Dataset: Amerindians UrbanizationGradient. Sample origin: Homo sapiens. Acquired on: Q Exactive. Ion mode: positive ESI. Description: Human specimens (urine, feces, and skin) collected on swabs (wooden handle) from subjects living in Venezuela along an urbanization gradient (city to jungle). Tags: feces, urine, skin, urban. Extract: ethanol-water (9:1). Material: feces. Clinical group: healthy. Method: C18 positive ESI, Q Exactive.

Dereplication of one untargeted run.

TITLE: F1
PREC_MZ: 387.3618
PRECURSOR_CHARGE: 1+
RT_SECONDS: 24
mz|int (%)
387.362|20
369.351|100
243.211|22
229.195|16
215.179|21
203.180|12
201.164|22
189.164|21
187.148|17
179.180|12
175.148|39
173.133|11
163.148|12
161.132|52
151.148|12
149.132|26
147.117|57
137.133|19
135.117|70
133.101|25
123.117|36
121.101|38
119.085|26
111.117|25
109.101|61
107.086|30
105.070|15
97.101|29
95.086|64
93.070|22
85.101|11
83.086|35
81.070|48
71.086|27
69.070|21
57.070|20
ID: Assigned ions: 369.351 C27H45+, 135.117 C10H15+. Ion C27H47O+, likely [M+H]+ of C27H46O; structure open. Class: Steroids and steroid derivatives. (p = 0.96).
Candidates for C27H46O [M+H]+, with the chance of each: 17% Cholestan-3-One, CC(C)CCCC(C)C1CCC2C3CCC4CC(=O)CCC4(C)C3CCC12C | 5% CC(C)CCCC(C)C1CCC2C3CCC4CC(O)CCC45CC35CCC12C | 78% other

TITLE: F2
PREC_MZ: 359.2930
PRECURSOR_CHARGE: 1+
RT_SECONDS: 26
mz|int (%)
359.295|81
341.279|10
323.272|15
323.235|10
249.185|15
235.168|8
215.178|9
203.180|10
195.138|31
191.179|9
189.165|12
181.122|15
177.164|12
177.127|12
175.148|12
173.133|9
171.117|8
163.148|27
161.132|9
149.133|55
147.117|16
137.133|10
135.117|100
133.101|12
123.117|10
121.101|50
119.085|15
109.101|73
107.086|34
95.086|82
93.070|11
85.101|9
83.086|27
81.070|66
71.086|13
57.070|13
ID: Main product ions: 135.117 C10H15+, 109.101 C8H13+, 95.086 C7H11+. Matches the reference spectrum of Lithocholic acid. Formula C24H40O3, ion [M+H-H2O]+, structure CC(CCC(=O)O)C1CCC2C3CCC4CC(O)CCC4(C)C3CCC12C. (Lipids and lipid-like molecules > Steroids and steroid derivatives)

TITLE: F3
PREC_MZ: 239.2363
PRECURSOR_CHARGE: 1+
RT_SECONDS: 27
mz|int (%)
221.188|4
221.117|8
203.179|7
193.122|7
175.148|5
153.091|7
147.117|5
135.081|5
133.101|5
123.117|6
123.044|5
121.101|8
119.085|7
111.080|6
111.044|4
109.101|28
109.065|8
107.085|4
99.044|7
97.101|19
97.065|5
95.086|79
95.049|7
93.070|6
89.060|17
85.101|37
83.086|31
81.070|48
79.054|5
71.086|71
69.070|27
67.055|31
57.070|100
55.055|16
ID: Fragment formulas: 95.086 C7H11+, 71.086 C5H11+, 57.070 C4H9+. Ion formula C16H31O+; adduct and structure open. Class: Fatty Acyls. (p = 1.00)

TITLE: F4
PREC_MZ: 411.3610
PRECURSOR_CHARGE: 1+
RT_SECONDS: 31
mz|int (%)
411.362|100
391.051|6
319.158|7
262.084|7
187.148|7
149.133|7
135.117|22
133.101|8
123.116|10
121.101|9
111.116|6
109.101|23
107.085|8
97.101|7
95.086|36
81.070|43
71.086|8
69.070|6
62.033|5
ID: Peaks explained: 135.117 C10H15+, 123.116 C9H15+, 109.101 C8H13+, 95.086 C7H11+, 81.070 C6H9+, 71.086 C5H11+. Ion formula C29H47O+; adduct and structure open. Class: Steroids and steroid derivatives. (p = 1.00).
Candidates for C29H46O [M+H]+, with the chance of each: 14% Stigmasta-3,5-dien-7-one, CCC(CCC(C)C1CCC2C3C(=O)C=C4C=CCCC4(C)C3CCC12C)C(C)C | 4% CCC(CCC(C)C1CCC2C3CC(=O)C4=CC=CCC4(C)C3CCC12C)C(C)C | 3% Stigmasta-4,6-dien-3-one, CCC(CCC(C)C1CCC2C3C=CC4=CC(=O)CCC4(C)C3CCC12C)C(C)C | 79% other

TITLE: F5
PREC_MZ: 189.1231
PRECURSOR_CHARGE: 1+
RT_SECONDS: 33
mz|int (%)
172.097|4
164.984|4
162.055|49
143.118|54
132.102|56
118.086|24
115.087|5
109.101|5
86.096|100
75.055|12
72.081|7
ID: Assigned ions: 132.102 C6H14NO2+, 86.096 C5H12N+. Ion C8H17N2O3+, likely [M+H]+ of C8H16N2O3; structure open. Class: Carboxylic acids and derivatives. (p = 0.96).
Candidates for C8H16N2O3 [M+H]+, with the chance of each: 30% Gly-Leu, CC(C)CC(NC(=O)CN)C(=O)O | 5% Gly-Ile, CCC(C)C(NC(=O)CN)C(=O)O | 65% other

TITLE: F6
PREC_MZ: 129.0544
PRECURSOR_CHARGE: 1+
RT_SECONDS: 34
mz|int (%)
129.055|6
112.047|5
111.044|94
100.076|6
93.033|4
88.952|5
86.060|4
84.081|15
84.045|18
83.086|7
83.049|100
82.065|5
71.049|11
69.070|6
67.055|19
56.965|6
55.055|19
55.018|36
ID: Assigned ions: 111.044 C6H7O2+, 83.049 C5H7O+, 67.055 C5H7+, 55.018 C3H3O+. Formula only (level 4): ion C6H9O3+; adduct uncertain.

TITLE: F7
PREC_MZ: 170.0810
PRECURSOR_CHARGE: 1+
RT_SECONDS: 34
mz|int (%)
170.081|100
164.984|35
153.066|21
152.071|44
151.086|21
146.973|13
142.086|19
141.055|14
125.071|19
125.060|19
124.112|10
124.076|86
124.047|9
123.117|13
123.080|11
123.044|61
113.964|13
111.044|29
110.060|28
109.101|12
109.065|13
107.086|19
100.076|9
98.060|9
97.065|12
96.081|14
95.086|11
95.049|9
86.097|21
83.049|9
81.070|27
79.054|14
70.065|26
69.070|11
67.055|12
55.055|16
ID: Main product ions: 124.076 C7H10NO+, 123.044 C7H7O2+. Ion C8H12NO3+, likely [M+H]+ of C8H11NO3; structure open. (p = 0.82)

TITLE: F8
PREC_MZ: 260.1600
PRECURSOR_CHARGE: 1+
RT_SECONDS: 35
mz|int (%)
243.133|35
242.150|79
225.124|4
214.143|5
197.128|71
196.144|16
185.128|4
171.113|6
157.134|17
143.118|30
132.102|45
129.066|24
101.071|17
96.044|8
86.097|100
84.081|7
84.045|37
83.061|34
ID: Assigned ions: 242.150 C11H20N3O3+, 197.128 C10H17N2O2+, 132.102 C6H14NO2+, 86.097 C5H12N+. Ion C11H22N3O4+, likely [M+H]+ of C11H21N3O4; structure open. (p = 0.98).
Candidates for C11H21N3O4 [M+H]+, with the chance of each: 10% Gln-Ile, CCC(C)C(NC(=O)C(N)CCC(N)=O)C(=O)O | 6% Gln-Leu, CC(C)CC(NC(=O)C(N)CCC(N)=O)C(=O)O | 84% other

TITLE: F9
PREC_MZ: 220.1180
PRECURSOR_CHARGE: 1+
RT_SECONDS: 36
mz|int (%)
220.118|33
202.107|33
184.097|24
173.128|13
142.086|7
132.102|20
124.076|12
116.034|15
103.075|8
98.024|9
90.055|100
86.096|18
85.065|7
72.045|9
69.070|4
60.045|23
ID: Losses: H2O (water) to 202.107. pantothenic acid, C9H17NO5, [M+H]+, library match (level 2). SMILES CC(C)(CO)C(O)C(=O)NCCC(=O)O

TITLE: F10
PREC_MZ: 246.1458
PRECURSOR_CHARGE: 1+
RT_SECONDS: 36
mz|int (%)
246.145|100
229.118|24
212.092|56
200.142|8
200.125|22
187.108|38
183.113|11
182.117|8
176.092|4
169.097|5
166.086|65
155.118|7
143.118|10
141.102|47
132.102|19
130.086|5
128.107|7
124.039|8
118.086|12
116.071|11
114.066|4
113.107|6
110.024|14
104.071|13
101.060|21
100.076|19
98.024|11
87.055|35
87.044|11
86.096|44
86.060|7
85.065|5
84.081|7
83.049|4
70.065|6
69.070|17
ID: Assigned ions: 166.086 C9H12NO2+, 141.102 C7H13N2O+, 86.096 C5H12N+. Ion C10H20N3O4+, likely [M+H]+ of C10H19N3O4; structure open. Class: Carboxylic acids and derivatives. (p = 0.98).
Candidates for C10H19N3O4 [M+H]+, with the chance of each: 11% Asparaginyl-Isoleucine, CCC(C)C(NC(=O)C(N)CC(N)=O)C(=O)O | 5% Asn-Leu, CC(C)CC(NC(=O)C(N)CC(N)=O)C(=O)O | 84% other

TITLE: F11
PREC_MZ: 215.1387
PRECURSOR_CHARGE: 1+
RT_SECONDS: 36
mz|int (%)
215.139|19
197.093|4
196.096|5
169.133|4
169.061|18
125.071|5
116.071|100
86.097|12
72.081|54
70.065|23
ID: Marker ions: 72.081 valine immonium, 70.065 pyrrolinium (proline/pyrrolidine immonium). [M+H]+ of C10H18N2O3. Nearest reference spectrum Valylproline, CC(C)C(N)C(=O)N1CCCC1C(=O)O; the fit is partial, so an isomer is as likely. Class: Organic acids and derivatives > Carboxylic acids and derivatives.

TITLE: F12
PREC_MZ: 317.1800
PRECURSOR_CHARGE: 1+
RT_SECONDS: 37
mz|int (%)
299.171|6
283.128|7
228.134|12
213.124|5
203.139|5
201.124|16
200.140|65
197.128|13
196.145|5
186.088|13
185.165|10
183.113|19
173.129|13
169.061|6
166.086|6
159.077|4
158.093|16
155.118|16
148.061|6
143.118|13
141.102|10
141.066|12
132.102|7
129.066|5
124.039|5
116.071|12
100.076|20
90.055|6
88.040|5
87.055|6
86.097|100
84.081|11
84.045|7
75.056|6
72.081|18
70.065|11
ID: Peaks explained: 200.140 C9H18N3O2+, 100.076 C5H10NO+, 86.097 C5H12N+. Ion C13H25N4O5+, likely [M+H]+ of C13H24N4O5; structure open. (p = 0.96)

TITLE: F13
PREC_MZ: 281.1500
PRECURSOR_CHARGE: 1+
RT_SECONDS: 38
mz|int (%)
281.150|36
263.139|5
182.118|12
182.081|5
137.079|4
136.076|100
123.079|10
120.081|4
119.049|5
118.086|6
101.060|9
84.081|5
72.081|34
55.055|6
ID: Ion formula C14H21N2O4+; adduct and structure open. Class: Carboxylic acids and derivatives. (p = 1.00)

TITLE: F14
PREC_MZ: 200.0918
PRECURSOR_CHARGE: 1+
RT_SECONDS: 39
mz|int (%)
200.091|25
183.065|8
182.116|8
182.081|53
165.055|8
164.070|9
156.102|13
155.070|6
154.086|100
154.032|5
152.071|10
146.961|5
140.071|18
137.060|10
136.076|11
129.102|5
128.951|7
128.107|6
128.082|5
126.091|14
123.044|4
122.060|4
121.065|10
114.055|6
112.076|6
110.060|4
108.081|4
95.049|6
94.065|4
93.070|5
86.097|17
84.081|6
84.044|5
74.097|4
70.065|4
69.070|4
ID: Main product ions: 182.081 C9H12NO3+, 154.086 C8H12NO2+. Tentative composition C9H14NO4+. (p = 0.89)

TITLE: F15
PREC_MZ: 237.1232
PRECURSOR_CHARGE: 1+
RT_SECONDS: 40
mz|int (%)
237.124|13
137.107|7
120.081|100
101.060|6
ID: Ion formula C12H17N2O3+; adduct and structure open. Class: Carboxylic acids and derivatives. (p = 1.00)

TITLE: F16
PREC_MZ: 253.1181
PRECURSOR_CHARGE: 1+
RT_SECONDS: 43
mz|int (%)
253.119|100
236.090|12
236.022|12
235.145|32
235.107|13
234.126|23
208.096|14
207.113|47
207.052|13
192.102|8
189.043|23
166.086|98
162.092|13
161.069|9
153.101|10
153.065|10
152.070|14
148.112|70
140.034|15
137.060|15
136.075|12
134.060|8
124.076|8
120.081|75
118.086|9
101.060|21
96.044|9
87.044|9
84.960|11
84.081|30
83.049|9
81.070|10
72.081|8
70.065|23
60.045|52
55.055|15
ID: Main product ions: 166.086 C9H12NO2+, 148.112 C10H14N+, 120.081 C8H10N+. Ion formula C12H17N2O4+; adduct and structure open. (p = 1.00)

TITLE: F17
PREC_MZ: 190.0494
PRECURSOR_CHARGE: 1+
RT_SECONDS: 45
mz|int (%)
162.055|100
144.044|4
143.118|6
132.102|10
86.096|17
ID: Main product ions: 162.055 C9H8NO2+, 144.044 C9H6NO+. Ion C10H8NO3+, likely [M+H]+ of C10H7NO3; structure open. Class: Quinolines and derivatives. (p = 1.00).
Candidates for C10H7NO3 [M+H]+, with the chance of each: 30% Kynurenic acid, O=C(O)c1cc(=O)c2ccccc2[nH]1 | 9% 8-hydroxy-2-quinolinecarboxylic acid, O=C(O)c1ccc2cccc(O)c2n1 | 61% other

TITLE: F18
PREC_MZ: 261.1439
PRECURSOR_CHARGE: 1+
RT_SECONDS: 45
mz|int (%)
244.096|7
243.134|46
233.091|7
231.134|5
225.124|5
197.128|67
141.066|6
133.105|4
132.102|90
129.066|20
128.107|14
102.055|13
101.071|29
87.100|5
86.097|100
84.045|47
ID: Peaks explained: 243.134 C11H19N2O4+, 197.128 C10H17N2O2+, 132.102 C6H14NO2+, 101.071 C4H9N2O+, 86.097 C5H12N+, 84.045 C4H6NO+. Ion C11H21N2O5+, likely [M+H]+ of C11H20N2O5; structure open. (p = 0.97).
Candidates for C11H20N2O5 [M+H]+, with the chance of each: 43% glutamylisoleucine, CCC(C)C(NC(=O)C(N)CCC(=O)O)C(=O)O | 3% Glu-Leu, CC(C)CC(NC(=O)C(N)CCC(=O)O)C(=O)O | 3% gamma-Glu-Ile, CCC(C)C(NC(=O)CCC(N)C(=O)O)C(=O)O | 51% other
